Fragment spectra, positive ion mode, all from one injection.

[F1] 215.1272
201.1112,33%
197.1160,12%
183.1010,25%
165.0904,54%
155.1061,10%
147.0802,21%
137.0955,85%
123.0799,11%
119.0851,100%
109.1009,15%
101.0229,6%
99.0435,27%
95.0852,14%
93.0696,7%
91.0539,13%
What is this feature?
Composition C11H19O4+; not identified further. Retention 6.8 min.
Assigned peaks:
  201.1112 C10H17O4+ (loss of CH2)
  197.1160 C11H17O3+ (loss of H2O)
  183.1010 C10H15O3+ (loss of CH4O)
  165.0904 C10H13O2+ (loss of CH6O2)
  155.1061 C9H15O2+ (loss of C2H4O2)
  147.0802 C10H11O+ (loss of CH8O3)
  137.0955 C9H13O+ (loss of C2H6O3)
  123.0799 C8H11O+ (loss of C3H8O3)
  119.0851 C9H11+ (loss of C2H8O4)
  109.1009 C8H13+
  101.0229 C4H5O3+
  99.0435 C5H7O2+
  95.0852 C7H11+
  93.0696 C7H9+
  91.0539 C7H7+

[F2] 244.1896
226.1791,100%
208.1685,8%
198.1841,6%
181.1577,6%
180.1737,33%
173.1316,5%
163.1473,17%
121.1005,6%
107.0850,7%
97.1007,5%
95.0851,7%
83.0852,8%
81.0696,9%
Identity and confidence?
C13H26NO3+; most likely C13H25NO3 as [M+H]+. No structure assigned. Retention 7.3 min.
Chance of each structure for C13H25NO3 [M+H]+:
  13-amino-13-oxotridecanoic acid, NC(=O)CCCCCCCCCCCC(=O)O (in silico), p=21%
  something else, p=79%
Assigned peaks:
  226.1791 C13H24NO2+ (loss of H2O)
  208.1685 C13H22NO+ (loss of 2 H2O)
  198.1841 C12H24NO+ (loss of CH2O2)
  181.1577 C12H21O+ (loss of CH5NO2)
  180.1737 C12H22N+ (loss of CH2O2 + H2O)
  173.1316 C13H17+ (loss of H9NO3)
  163.1473 C12H19+ (loss of CH7NO3)
  121.1005 C9H13+
  107.0850 C8H11+
  97.1007 C7H13+
  95.0851 C7H11+
  83.0852 C6H11+
  81.0696 C6H9+

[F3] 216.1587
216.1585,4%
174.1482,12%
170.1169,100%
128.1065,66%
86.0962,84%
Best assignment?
Ethyl 3-(N-butylacetamido)propionate, CCCCN(CCC(=O)OCC)C(C)=O; C11H21NO3, [M+H]+. No standard was run. Likely class: Carboxylic acids and derivatives. Retention 6.9 min.
Chance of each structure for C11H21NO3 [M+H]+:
  Ethyl 3-(N-butylacetamido)propionate, CCCCN(CCC(=O)OCC)C(C)=O, p=96%
  something else, p=4%
Assigned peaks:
  216.1585 precursor
  174.1482 C9H20NO2+ (loss of C2H2O)
  170.1169 C9H16NO2+ (loss of C2H6O)
  128.1065 C7H14NO+ (*CN(CCCC)C(C)=O)
  86.0962 C5H12N+

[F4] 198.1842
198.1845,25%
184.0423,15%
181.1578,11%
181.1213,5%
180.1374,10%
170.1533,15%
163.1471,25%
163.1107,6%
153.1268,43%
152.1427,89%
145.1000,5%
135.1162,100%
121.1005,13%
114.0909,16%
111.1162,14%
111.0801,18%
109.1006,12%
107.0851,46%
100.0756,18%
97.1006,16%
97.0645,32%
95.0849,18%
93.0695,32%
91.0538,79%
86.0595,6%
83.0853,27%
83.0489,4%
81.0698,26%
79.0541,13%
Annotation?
C12H24NO+; most likely C12H23NO as [M+H]+. No structure assigned. Retention 7.4 min.
Assigned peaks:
  198.1845 precursor
  181.1578 C12H21O+ (loss of NH3)
  170.1533 C10H20NO+ (loss of C2H4)
  163.1471 C12H19+ (loss of H2O + NH3)
  153.1268 C10H17O+ (loss of C2H7N)
  152.1427 C10H18N+ (loss of C2H6O)
  135.1162 C10H15+ (loss of C2H9NO)
  121.1005 C9H13+ (loss of C3H11NO)
  114.0909 C6H12NO+ (loss of C6H12)
  111.1162 C8H15+ (loss of C4H9NO)
  111.0801 C7H11O+ (loss of C5H13N)
  109.1006 C8H13+ (loss of C4H11NO)
  107.0851 C8H11+ (loss of C4H13NO)
  100.0756 C5H10NO+ (loss of C7H14)
  97.1006 C7H13+
  97.0645 C6H9O+
  95.0849 C7H11+
  93.0695 C7H9+
  91.0538 C7H7+
  86.0595 C4H8NO+
  83.0853 C6H11+
  83.0489 C5H7O+
  81.0698 C6H9+
  79.0541 C6H7+

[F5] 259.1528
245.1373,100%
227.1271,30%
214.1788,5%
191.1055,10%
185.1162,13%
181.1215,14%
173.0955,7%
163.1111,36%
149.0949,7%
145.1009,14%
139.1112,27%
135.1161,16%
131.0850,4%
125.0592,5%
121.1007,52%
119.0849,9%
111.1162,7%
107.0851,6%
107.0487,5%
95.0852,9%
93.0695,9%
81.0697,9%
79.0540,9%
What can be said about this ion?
C13H23O5+; most likely C13H22O5 as [M+H]+. No structure assigned. Retention 7.1 min.
Assigned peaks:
  245.1373 C12H21O5+ (loss of CH2)
  227.1271 C12H19O4+ (loss of CH4O)
  191.1055 C12H15O2+ (loss of CH8O3)
  185.1162 C10H17O3+ (loss of C3H6O2)
  181.1215 C11H17O2+ (loss of C2H6O3)
  173.0955 C12H13O+ (loss of CH10O4)
  163.1111 C11H15O+ (loss of C2H8O4)
  149.0949 C10H13O+
  145.1009 C11H13+
  139.1112 C9H15O+
  135.1161 C10H15+
  131.0850 C10H11+
  125.0592 C7H9O2+
  121.1007 C9H13+
  119.0849 C9H11+
  111.1162 C8H15+
  107.0851 C8H11+
  107.0487 C7H7O+
  95.0852 C7H11+
  93.0695 C7H9+
  81.0697 C6H9+
  79.0540 C6H7+

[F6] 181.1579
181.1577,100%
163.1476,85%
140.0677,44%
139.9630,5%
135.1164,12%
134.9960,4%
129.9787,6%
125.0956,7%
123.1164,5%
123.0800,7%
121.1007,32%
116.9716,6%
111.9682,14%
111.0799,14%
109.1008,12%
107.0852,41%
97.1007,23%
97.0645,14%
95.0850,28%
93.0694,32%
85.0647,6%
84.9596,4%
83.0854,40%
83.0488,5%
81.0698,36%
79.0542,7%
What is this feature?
Composition C12H21O+; not identified further. Retention 6.8 min.
Assigned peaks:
  181.1577 precursor
  163.1476 C12H19+ (loss of H2O)
  135.1164 C10H15+ (loss of C2H6O)
  125.0956 C8H13O+ (loss of C4H8)
  123.1164 C9H15+ (loss of C3H6O)
  123.0800 C8H11O+ (loss of C4H10)
  121.1007 C9H13+ (loss of C3H8O)
  111.0799 C7H11O+ (loss of C5H10)
  109.1008 C8H13+ (loss of C4H8O)
  107.0852 C8H11+ (loss of C4H10O)
  97.1007 C7H13+ (loss of C5H8O)
  97.0645 C6H9O+ (loss of C6H12)
  95.0850 C7H11+ (loss of C5H10O)
  93.0694 C7H9+ (loss of C5H12O)
  85.0647 C5H9O+ (loss of C7H12)
  83.0854 C6H11+ (loss of C6H10O)
  83.0488 C5H7O+ (loss of C7H14)
  81.0698 C6H9+
  79.0542 C6H7+

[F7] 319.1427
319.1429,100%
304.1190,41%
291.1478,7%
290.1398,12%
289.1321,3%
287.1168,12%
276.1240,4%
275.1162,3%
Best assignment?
Composition C20H19N2O2+; not identified further. Retention 6.8 min.
Assigned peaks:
  319.1429 precursor
  304.1190 C19H16N2O2+•
  291.1478 C19H19N2O+ (loss of CO)
  290.1398 C19H18N2O+•
  289.1321 C19H17N2O+ (loss of CH2O)
  287.1168 C19H15N2O+ (loss of CH4O)
  275.1162 C18H15N2O+ (loss of C2H4O)

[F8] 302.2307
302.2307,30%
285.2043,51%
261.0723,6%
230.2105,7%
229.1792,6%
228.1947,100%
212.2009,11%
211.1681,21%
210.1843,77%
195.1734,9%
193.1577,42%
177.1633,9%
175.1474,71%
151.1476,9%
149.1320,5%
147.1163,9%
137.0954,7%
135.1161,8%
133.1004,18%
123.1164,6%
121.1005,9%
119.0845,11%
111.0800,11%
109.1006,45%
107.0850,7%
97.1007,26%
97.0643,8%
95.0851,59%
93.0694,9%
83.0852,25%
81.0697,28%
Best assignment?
Composition C16H32NO4+; not identified further. Retention 7.4 min.
Assigned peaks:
  302.2307 precursor
  285.2043 C16H29O4+ (loss of NH3)
  230.2105 C13H28NO2+ (loss of C3H4O2)
  229.1792 C13H25O3+ (loss of C3H7NO)
  228.1947 C13H26NO2+ (loss of C3H6O2)
  212.2009 C13H26NO+ (loss of C3H6O3)
  211.1681 C13H23O2+ (loss of C3H9NO2)
  210.1843 C13H24NO+ (loss of C3H8O3)
  195.1734 C13H23O+
  193.1577 C13H21O+
  177.1633 C13H21+
  175.1474 C13H19+
  151.1476 C11H19+
  149.1320 C11H17+
  147.1163 C11H15+
  137.0954 C9H13O+
  135.1161 C10H15+
  133.1004 C10H13+
  123.1164 C9H15+
  121.1005 C9H13+
  119.0845 C9H11+
  111.0800 C7H11O+
  109.1006 C8H13+
  107.0850 C8H11+
  97.1007 C7H13+
  97.0643 C6H9O+
  95.0851 C7H11+
  93.0694 C7H9+
  83.0852 C6H11+
  81.0697 C6H9+

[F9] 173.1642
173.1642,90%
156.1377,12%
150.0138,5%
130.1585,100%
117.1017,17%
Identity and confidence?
C9H21N2O+; most likely C9H20N2O as [M+H]+. No structure assigned. Retention 7.1 min.
Chance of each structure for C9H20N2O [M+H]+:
  1,1-dibutylurea, CCCCN(CCCC)C(N)=O, p=46%
  something else, p=54%
Assigned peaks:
  173.1642 precursor
  156.1377 C9H18NO+ (loss of NH3)
  130.1585 C8H20N+ (loss of HNCO)
  117.1017 C5H13N2O+ (loss of C4H8)

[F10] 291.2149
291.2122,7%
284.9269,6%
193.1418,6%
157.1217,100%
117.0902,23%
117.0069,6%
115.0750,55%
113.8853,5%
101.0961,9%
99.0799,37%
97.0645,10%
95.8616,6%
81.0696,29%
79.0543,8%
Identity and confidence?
C15H31O5+; most likely C15H30O5 as [M+H]+. No structure assigned. Retention 7.3 min.
Chance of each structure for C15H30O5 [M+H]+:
  C=CCOCC(C)OCC(C)OCC(C)OCC(C)O, p=30%
  C=CCOCC(CC)(CO)COCC(CC)(CO)CO, p=24%
  something else, p=46%
Assigned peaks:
  291.2122 precursor
  193.1418 C9H21O4+ (loss of C6H10O)
  157.1217 C9H17O2+
  117.0902 C6H13O2+
  115.0750 C6H11O2+
  101.0961 C6H13O+
  99.0799 C6H11O+
  97.0645 C6H9O+
  81.0696 C6H9+
  79.0543 C6H7+

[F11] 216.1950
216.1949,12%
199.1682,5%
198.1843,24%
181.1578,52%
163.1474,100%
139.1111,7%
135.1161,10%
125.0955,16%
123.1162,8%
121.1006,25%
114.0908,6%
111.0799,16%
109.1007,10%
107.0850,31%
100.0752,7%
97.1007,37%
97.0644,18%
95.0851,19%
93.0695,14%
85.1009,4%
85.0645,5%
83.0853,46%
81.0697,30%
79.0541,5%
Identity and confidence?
Composition C12H26NO2+; not identified further. Retention 6.7 min.
Assigned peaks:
  216.1949 precursor
  199.1682 C12H23O2+ (loss of NH3)
  198.1843 C12H24NO+ (loss of H2O)
  181.1578 C12H21O+ (loss of H2O + NH3)
  163.1474 C12H19+ (loss of 2 H2O + NH3)
  139.1111 C9H15O+ (loss of C3H11NO)
  135.1161 C10H15+ (loss of C2H11NO2)
  123.1162 C9H15+ (loss of C3H11NO2)
  121.1006 C9H13+ (loss of C3H13NO2)
  114.0908 C6H12NO+
  111.0799 C7H11O+
  109.1007 C8H13+
  107.0850 C8H11+
  100.0752 C5H10NO+
  97.1007 C7H13+
  97.0644 C6H9O+
  95.0851 C7H11+
  93.0695 C7H9+
  85.1009 C6H13+
  85.0645 C5H9O+
  83.0853 C6H11+
  81.0697 C6H9+
  79.0541 C6H7+

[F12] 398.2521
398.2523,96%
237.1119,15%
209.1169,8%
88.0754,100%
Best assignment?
Unknown. Retention 7.1 min.

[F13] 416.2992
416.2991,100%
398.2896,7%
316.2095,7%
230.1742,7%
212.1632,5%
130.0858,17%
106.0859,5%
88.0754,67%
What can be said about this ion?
Ion formula probably C22H42NO6+. Retention 7.0 min.
Assigned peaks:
  416.2991 precursor
  316.2095 C16H30NO5+
  230.1742 C12H24NO3+
  212.1632 C12H22NO2+
  130.0858 C6H12NO2+
  106.0859 C4H12NO2+
  88.0754 C4H10NO+

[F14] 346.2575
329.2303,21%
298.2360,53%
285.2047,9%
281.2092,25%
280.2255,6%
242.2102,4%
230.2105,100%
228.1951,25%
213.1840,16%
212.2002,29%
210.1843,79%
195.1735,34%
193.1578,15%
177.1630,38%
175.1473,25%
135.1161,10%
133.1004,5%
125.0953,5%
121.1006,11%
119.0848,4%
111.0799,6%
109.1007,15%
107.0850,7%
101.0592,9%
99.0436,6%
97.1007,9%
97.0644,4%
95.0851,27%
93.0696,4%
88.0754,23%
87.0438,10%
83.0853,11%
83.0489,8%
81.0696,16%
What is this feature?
Composition C18H36NO5+; not identified further. Retention 7.3 min.
Assigned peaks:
  329.2303 C18H33O5+ (loss of NH3)
  298.2360 C17H32NO3+ (loss of CH4O2)
  285.2047 C16H29O4+ (loss of C2H7NO)
  281.2092 C17H29O3+ (loss of CH7NO2)
  280.2255 C17H30NO2+ (loss of CH6O3)
  242.2102 C14H28NO2+
  230.2105 C13H28NO2+
  228.1951 C13H26NO2+
  213.1840 C13H25O2+
  212.2002 C13H26NO+
  210.1843 C13H24NO+
  195.1735 C13H23O+
  177.1630 C13H21+
  175.1473 C13H19+
  135.1161 C10H15+
  133.1004 C10H13+
  125.0953 C8H13O+
  121.1006 C9H13+
  119.0848 C9H11+
  111.0799 C7H11O+
  109.1007 C8H13+
  107.0850 C8H11+
  101.0592 C5H9O2+
  99.0436 C5H7O2+
  97.1007 C7H13+
  97.0644 C6H9O+
  95.0851 C7H11+
  93.0696 C7H9+
  88.0754 C4H10NO+
  87.0438 C4H7O2+
  83.0853 C6H11+
  83.0489 C5H7O+
  81.0696 C6H9+

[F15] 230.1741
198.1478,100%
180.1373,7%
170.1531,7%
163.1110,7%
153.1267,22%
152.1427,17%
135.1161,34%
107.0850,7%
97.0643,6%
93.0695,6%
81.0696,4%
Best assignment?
Composition C12H24NO3+; not identified further. Retention 7.4 min.
Assigned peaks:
  198.1478 C11H20NO2+ (loss of CH4O)
  180.1373 C11H18NO+ (loss of CH6O2)
  170.1531 C10H20NO+ (loss of C2H4O2)
  163.1110 C11H15O+ (loss of CH9NO2)
  153.1267 C10H17O+ (loss of C2H7NO2)
  152.1427 C10H18N+ (loss of C2H6O3)
  135.1161 C10H15+ (loss of C2H9NO3)
  107.0850 C8H11+
  97.0643 C6H9O+
  93.0695 C7H9+
  81.0696 C6H9+

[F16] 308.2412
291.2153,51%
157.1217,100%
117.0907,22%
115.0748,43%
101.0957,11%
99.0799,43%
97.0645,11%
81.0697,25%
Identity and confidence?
C15H34NO5+; most likely C15H30O5 as [M+NH4]+. No structure assigned. Retention 7.3 min.
Assigned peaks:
  291.2153 C15H31O5+ (loss of NH3)
  157.1217 C9H17O2+
  117.0907 C6H13O2+
  115.0748 C6H11O2+
  101.0957 C6H13O+
  99.0799 C6H11O+
  97.0645 C6H9O+
  81.0697 C6H9+

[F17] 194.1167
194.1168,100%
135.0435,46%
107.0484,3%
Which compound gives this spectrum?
Composition C11H16NO2+; not identified further. Retention 6.9 min.
Assigned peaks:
  194.1168 precursor
  135.0435 C8H7O2+ (loss of C3H9N)
  107.0484 C7H7O+ (loss of C4H9NO)

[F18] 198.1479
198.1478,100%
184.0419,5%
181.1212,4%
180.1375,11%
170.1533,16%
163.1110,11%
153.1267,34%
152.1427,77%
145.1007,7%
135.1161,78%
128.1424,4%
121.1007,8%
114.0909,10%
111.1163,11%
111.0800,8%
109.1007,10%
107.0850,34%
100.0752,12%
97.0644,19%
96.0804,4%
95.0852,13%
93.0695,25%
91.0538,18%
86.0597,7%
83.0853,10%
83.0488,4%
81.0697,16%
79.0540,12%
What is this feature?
Composition C11H20NO2+; not identified further. Retention 7.4 min.
Assigned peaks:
  198.1478 precursor
  181.1212 C11H17O2+ (loss of NH3)
  180.1375 C11H18NO+ (loss of H2O)
  170.1533 C10H20NO+ (loss of CO)
  163.1110 C11H15O+ (loss of H2O + NH3)
  153.1267 C10H17O+ (loss of CH3NO)
  152.1427 C10H18N+ (loss of CH2O2)
  145.1007 C11H13+ (loss of 2 H2O + NH3)
  135.1161 C10H15+ (loss of CH5NO2)
  128.1424 C8H18N+ (loss of C3H2O2)
  121.1007 C9H13+ (loss of C2H7NO2)
  114.0909 C6H12NO+ (loss of C5H8O)
  111.1163 C8H15+ (loss of C3H5NO2)
  111.0800 C7H11O+ (loss of C4H9NO)
  109.1007 C8H13+ (loss of C3H7NO2)
  107.0850 C8H11+ (loss of C3H9NO2)
  100.0752 C5H10NO+ (loss of C6H10O)
  97.0644 C6H9O+
  96.0804 C6H10N+
  95.0852 C7H11+
  93.0695 C7H9+
  91.0538 C7H7+
  86.0597 C4H8NO+
  83.0853 C6H11+
  83.0488 C5H7O+
  81.0697 C6H9+
  79.0540 C6H7+

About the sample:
Mass spectrometer: Q Exactive
Method: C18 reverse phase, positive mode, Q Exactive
Run type: blank
Study: Soil DOM
Tags: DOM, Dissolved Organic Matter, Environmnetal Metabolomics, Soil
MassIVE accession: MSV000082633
